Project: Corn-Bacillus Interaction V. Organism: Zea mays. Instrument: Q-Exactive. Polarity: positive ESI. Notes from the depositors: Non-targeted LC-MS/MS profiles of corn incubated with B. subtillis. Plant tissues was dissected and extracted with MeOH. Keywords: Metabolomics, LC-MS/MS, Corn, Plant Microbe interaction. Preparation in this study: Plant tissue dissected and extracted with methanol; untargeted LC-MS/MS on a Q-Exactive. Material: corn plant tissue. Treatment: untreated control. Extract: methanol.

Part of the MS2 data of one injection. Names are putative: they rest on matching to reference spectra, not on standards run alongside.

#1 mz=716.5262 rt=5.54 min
s [30-100%]: [81.070 [C6H9+] / 95.086 [C7H11+] / 109.102 / 575.504 [C37H67O4+] / 576.506]
m [10-30%]: [83.087 [C6H11+] / 85.102 [C6H13+] / 89.061 / 97.102 / 102.068 / 117.092 / 121.103 / 123.118 / 124.082 / 133.087 / 146.096 / 447.357 / 577.526 / 601.524 / 603.534 / 604.545]
w [0-10%]: [93.071 [C7H9+]]
-> Ion formula C39H75NO8P+; adduct and structure open. Class: Glycerophospholipids. Estimated probability 0.99.

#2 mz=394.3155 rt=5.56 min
s [30-100%]: [89.060 [C4H9O2+] / 133.086 [C6H13O3+] / 195.123 [C8H19O5+]]
m [10-30%]: [85.101 [C6H13+] / 177.112 [C8H17O4+] / 196.126 / 349.295 [C19H41O5+ (loss of CH3NO)] / 377.327]
w [0-10%]: [90.063 / 107.070 [C4H11O3+] / 134.089 / 151.097 [C6H15O4+] / 223.121]
-> C20H44NO6+; most likely C20H40O6 as [M+NH4]+. No structure assigned. Class: Carboxylic acids and derivatives. Estimated probability 0.92.
Candidates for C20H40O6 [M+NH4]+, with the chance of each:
0.11 CCCCCCCCCCCOCCOCCOCCOCCOC=O (in silico)
0.03 CCCCCCCCC=COCCOCCOCCOCCOCCO (in silico)
0.86 something else

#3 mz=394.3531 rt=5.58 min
s [30-100%]: [89.060 / 133.086 / 195.123 [C8H19O5+]]
m [10-30%]: [85.101 [C6H13+] / 177.112 / 377.327 [C21H45O5+ (loss of NH3)]]
w [0-10%]: [90.064 / 107.072 / 134.091 / 151.097 [C6H15O4+] / 196.126 / 227.204 / 349.295 [C19H41O5+ (loss of C2H7N)] / 378.331]
-> C21H48NO5+; most likely C21H44O5 as [M+NH4]+. No structure assigned. Class: Organooxygen compounds. Estimated probability 0.97.
Candidates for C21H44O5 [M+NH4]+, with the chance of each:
0.13 2-[2-[2-(2-tridecoxyethoxy)ethoxy]ethoxy]ethanol, CCCCCCCCCCCCCOCCOCCOCCOCCO
0.06 2-[2-[2-(2-tridecan-7-yloxyethoxy)ethoxy]ethoxy]ethanol, CCCCCCC(CCCCCC)OCCOCCOCCOCCO
0.04 CCCCCCCCCCCC(C)OCCOCCOCCOCCO (in silico)
0.77 something else

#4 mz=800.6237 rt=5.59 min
s [30-100%]: [81.070 [C6H9+] / 95.086 [C7H11+] / 102.067 / 117.091 [C6H13O2+] / 124.081 / 184.073 [C5H15NO4P+] / 659.597 [C43H79O4+] / 660.602]
m [10-30%]: [80.055 / 83.087 [C6H11+] / 85.102 [C6H13+] / 87.044 [C4H7O2+] / 89.060 / 93.071 [C7H9+] / 97.101 [C7H13+] / 109.101 [C8H13+] / 115.077 / 133.086 / 146.096 [C10H12N+] / 168.107 / 190.123 [C12H16NO+] / 687.639]
-> Ion formula C45H87NO8P+; adduct and structure open. Class: Glycerophospholipids. Estimated probability 0.97.

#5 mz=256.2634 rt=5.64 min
s [30-100%]: [256.263 [C16H34NO+ precursor]]
m [10-30%]: [88.076 [C4H10NO+]]
w [0-10%]: [81.071 [C6H9+] / 83.086 [C6H11+] / 85.102 [C6H13+] / 86.061 [C4H8NO+] / 89.080 / 95.087 [C7H11+] / 97.102 [C7H13+] / 100.077 [C5H10NO+] / 102.091 [C5H12NO+] / 116.107 [C6H14NO+] / 130.124]
-> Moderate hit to Palmitamide, CCCCCCCCCCCCCCCC(N)=O; C16H33NO as [M+H]+. The formula is firmer than the structure. In shorthand, FA 16:0 amide. The spectrum does not place double bonds or branches. (Fatty Acyls)

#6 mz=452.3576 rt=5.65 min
s [30-100%]: [89.060 [C4H9O2+] / 133.086 [C6H13O3+] / 239.149 [C10H23O6+] / 407.337 [C22H47O6+ (loss of CH3NO)]]
m [10-30%]: [85.101 [C6H13+] / 177.115 [C11H15NO+•]]
w [0-10%]: [151.098 [C6H15O4+] / 163.135 / 311.249]
-> C23H50NO7+; most likely C23H46O7 as [M+NH4]+. No structure assigned. Class: Carboxylic acids and derivatives. Estimated probability 0.94.
Candidates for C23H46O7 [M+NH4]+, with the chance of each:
0.08 C=CCCCCCCCCCOCCOCCOCCOCCOCCOCCO
0.08 CCCCCCCCCCCCOCCOCCOCCOCCOCCOC=O (in silico)
0.84 something else

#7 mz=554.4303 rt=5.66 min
s [30-100%]: [89.060 [C4H9O2+] / 133.086 [C6H13O3+]]
m [10-30%]: [85.101 [C6H13+] / 177.112 [C8H17O4+] / 254.251 / 282.283 / 313.180 / 327.201 [C14H31O8+]]
w [0-10%]: [87.045 [C4H7O2+] / 205.109 / 253.266 / 281.298 / 314.187 / 509.413 / 509.505 / 554.431 [C28H60NO9+ precursor]]
-> C28H60NO9+; most likely C28H56O9 as [M+NH4]+. No structure assigned. Class: Carboxylic acids and derivatives. Estimated probability 0.91.
Candidates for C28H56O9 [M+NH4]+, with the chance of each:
0.14 CCCCCCCCCCCCCOCCOCCOCCOCCOCCOCCOCCOC=O (in silico)
0.86 something else

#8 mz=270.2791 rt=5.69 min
s [30-100%]: [270.279 [C17H36NO+ precursor]]
w [0-10%]: [88.076 [C4H10NO+] / 102.092 [C5H12NO+] / 116.108 [C6H14NO+] / 135.119 / 144.176 [C9H22N+] / 151.819 / 158.154 [C9H20NO+] / 159.159 / 184.891 / 230.143]
-> C17H36NO+; most likely C17H35NO as [M+H]+. No structure assigned. Estimated probability 0.94.
Candidates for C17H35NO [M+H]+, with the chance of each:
0.14 N-octylnonanamide, CCCCCCCCNC(=O)CCCCCCCC
0.09 N-(2-ethylhexyl)-3,5,5-trimethylhexanamide, CCCCC(CC)CNC(=O)CC(C)CC(C)(C)C
0.06 7-methyl-N-octyloctanamide, CCCCCCCCNC(=O)CCCCCC(C)C
0.71 something else

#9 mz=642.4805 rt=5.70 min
s [30-100%]: [89.060 [C4H9O2+] / 133.086 [C6H13O3+]]
m [10-30%]: [85.101 [C6H13+] / 117.092 [C6H13O2+] / 177.112 [C8H17O4+] / 642.490]
w [0-10%]: [87.045 [C4H7O2+] / 97.102 [C7H13+] / 102.069 / 134.091 / 205.109 / 221.142 / 447.353 / 537.399 [C28H57O9+]]
-> C32H68NO11+; most likely C32H64O11 as [M+NH4]+. No structure assigned. Class: Carboxylic acids and derivatives. Estimated probability 0.94.

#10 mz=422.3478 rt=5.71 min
s [30-100%]: [89.060 / 133.086 / 195.123 [C8H19O5+]]
m [10-30%]: [85.101 [C6H13+] / 177.115 / 196.126 / 223.118 [C9H19O6+] / 377.326 [C21H45O5+ (loss of CH3NO)]]
w [0-10%]: [107.072 / 151.097 [C6H15O4+] / 205.109]
-> C22H48NO6+; most likely C22H44O6 as [M+NH4]+. No structure assigned. Class: Carboxylic acids and derivatives. Estimated probability 0.94.
Candidates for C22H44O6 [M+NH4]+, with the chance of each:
0.12 CCCCCCCCCCCCCOCCOCCOCCOCCOC=O (in silico)
0.88 something else

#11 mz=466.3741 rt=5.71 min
s [30-100%]: [89.060 / 133.086 / 239.149 [C10H23O6+]]
m [10-30%]: [85.101 [C6H13+] / 177.112 / 421.352 [C23H49O6+ (loss of CH3NO)]]
w [0-10%]: [90.064 / 134.091 / 151.097 [C6H15O4+] / 195.125 / 240.152 / 422.364 / 447.356]
-> C24H52NO7+; most likely C24H48O7 as [M+NH4]+. No structure assigned. Class: Carboxylic acids and derivatives. Estimated probability 0.96.

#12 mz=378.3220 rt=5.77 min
s [30-100%]: [89.060 / 151.097 [C6H15O4+]]
m [10-30%]: [85.102 [C6H13+] / 133.088 / 179.094 / 255.233]
w [0-10%]: [92.933 / 97.102 [C7H13+] / 107.071 [C4H11O3+] / 109.102 [C8H13+] / 161.084]
-> C20H44NO5+; most likely C20H40O5 as [M+NH4]+. No structure assigned. Estimated probability 0.95.
Candidates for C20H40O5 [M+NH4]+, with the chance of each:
0.18 CCCCCCCCCCCCCOCCOCCOCCOC=O (in silico)
0.82 something else

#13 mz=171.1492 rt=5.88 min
s [30-100%]: [89.071 [C3H9N2O+ (loss of C6H10)] / 171.149 [C9H19N2O+ precursor]]
m [10-30%]: [83.086 [C6H11+ (loss of C3H8N2O)]]
w [0-10%]: [100.112 [C6H14N+ (loss of C3H5NO)] / 130.063]
-> C9H19N2O+; most likely C9H18N2O as [M+H]+. No structure assigned. Estimated probability 0.93.
Candidates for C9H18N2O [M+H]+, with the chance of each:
0.08 2-amino-N-cyclohexylpropanamide, CC(N)C(=O)NC1CCCCC1
0.04 2-(methylamino)-N-(1-methylcyclopentyl)acetamide, CNCC(=O)NC1(C)CCCC1
0.04 1-Cyclohexyl-3-ethylurea, CCNC(=O)NC1CCCCC1
0.84 something else

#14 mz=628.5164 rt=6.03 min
s [30-100%]: [118.123 [C6H16NO+] / 270.242 [C16H32NO2+]]
m [10-30%]: [83.086 [C6H11+] / 100.112 [C6H14N+] / 153.127 [C10H17O+] / 252.232 [C16H30NO+] / 271.246 / 288.253 [C16H34NO3+]]
w [0-10%]: [119.128 / 135.117 [C10H15+] / 144.102 [C7H14NO2+] / 171.138 [C10H19O2+] / 253.241 / 270.216 / 295.117 / 440.382]
-> C36H70NO7+; most likely C36H69NO7 as [M+H]+. No structure assigned. Estimated probability 0.97.
Candidates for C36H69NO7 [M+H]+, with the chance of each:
0.16 CCCCCCCC(O)CC(=O)OC(CCCCCCC)CC(=O)OC(CCCCCCC)CC(=O)NC(CO)CC(C)C (in silico)
0.84 something else

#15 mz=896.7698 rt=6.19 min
s [30-100%]: [81.070 [C6H9+] / 95.086 [C7H11+] / 599.504 [C39H67O4+] / 600.507]
m [10-30%]: [79.054 [C6H7+] / 83.086 [C6H11+] / 93.070 [C7H9+] / 107.086 [C8H11+] / 109.101 [C8H13+] / 121.101 [C9H13+] / 123.117 [C9H15+] / 133.101 [C10H13+] / 135.117 [C10H15+] / 263.237 [C18H31O+] / 601.516 [C39H69O4+]]
w [0-10%]: [91.054 [C7H7+] / 97.101 [C7H13+] / 105.070 [C8H9+] / 147.117 [C11H15+] / 149.135 / 245.226 [C18H29+] / 337.274 [C21H37O3+]]
-> triacylglycerol; TG 54:6; C57H98O6; [M+NH4]+.

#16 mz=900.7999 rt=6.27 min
s [30-100%]: [80.055 / 81.070 [C6H9+] / 87.045 [C4H7O2+] / 89.061 / 93.071 [C7H9+] / 95.086 [C7H11+] / 109.102 / 117.091 [C6H13O2+] / 124.082 / 146.095 / 447.355 / 601.521 [C39H69O4+] / 602.521 / 603.531 / 604.550 [C35H74NO6+] / 621.484]
m [10-30%]: [83.086 [C6H11+] / 97.102 [C7H13+] / 102.069 / 115.076 [C6H11O2+] / 121.102 [C9H13+] / 175.136 [C12H17N+•]]
-> Ion formula C57H106NO6+; adduct and structure open. Class: Glycerolipids. Estimated probability 0.97.

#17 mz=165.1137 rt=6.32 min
s [30-100%]: [83.061 [C4H7N2+ (loss of C4H6N2)] / 124.087 [C6H10N3+ (loss of C2H3N)] / 125.082 [C5H9N4+ (loss of C3H4)] / 165.114 [C8H13N4+ precursor]]
m [10-30%]: [148.087 [C8H10N3+ (loss of NH3)]]
w [0-10%]: [122.071 [C6H8N3+ (loss of C2H5N)] / 125.071 / 149.082 [C7H9N4+ (loss of CH4)]]
-> Ion formula C8H13N4+; adduct and structure open. Estimated probability 1.00.

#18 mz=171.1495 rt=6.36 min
s [30-100%]: [89.071 [C3H9N2O+ (loss of C6H10)] / 171.149 [C9H19N2O+ precursor]]
m [10-30%]: [83.086 [C6H11+ (loss of C3H8N2O)] / 100.112 [C6H14N+ (loss of C3H5NO)]]
w [0-10%]: [129.988 / 130.063]
-> C9H19N2O+; most likely C9H18N2O as [M+H]+. No structure assigned. Estimated probability 0.96.
Candidates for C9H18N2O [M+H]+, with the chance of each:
0.23 1-Cyclohexyl-3-ethylurea, CCNC(=O)NC1CCCCC1
0.07 2-amino-N-cyclohexylpropanamide, CC(N)C(=O)NC1CCCCC1
0.70 something else

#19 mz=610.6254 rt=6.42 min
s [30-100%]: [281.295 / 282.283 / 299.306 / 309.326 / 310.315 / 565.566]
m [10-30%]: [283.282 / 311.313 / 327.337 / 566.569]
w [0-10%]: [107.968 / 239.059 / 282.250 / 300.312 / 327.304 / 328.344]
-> Not annotated.

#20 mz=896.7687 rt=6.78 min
s [30-100%]: [81.070 [C6H9+] / 95.086 [C7H11+] / 109.101 [C8H13+] / 599.503 [C39H67O4+] / 600.507]
m [10-30%]: [79.054 [C6H7+] / 83.086 [C6H11+] / 91.054 [C7H7+] / 93.070 [C7H9+] / 105.070 [C8H9+] / 107.085 [C8H11+] / 119.086 [C9H11+] / 121.101 [C9H13+] / 123.117 [C9H15+] / 133.101 [C10H13+] / 135.117 [C10H15+] / 161.133 [C12H17+] / 263.237 [C18H31O+]]
w [0-10%]: [97.101 [C7H13+] / 149.134 / 337.280 / 601.518 [C39H69O4+]]
-> triacylglycerol; TG 54:6; C57H98O6; [M+NH4]+.
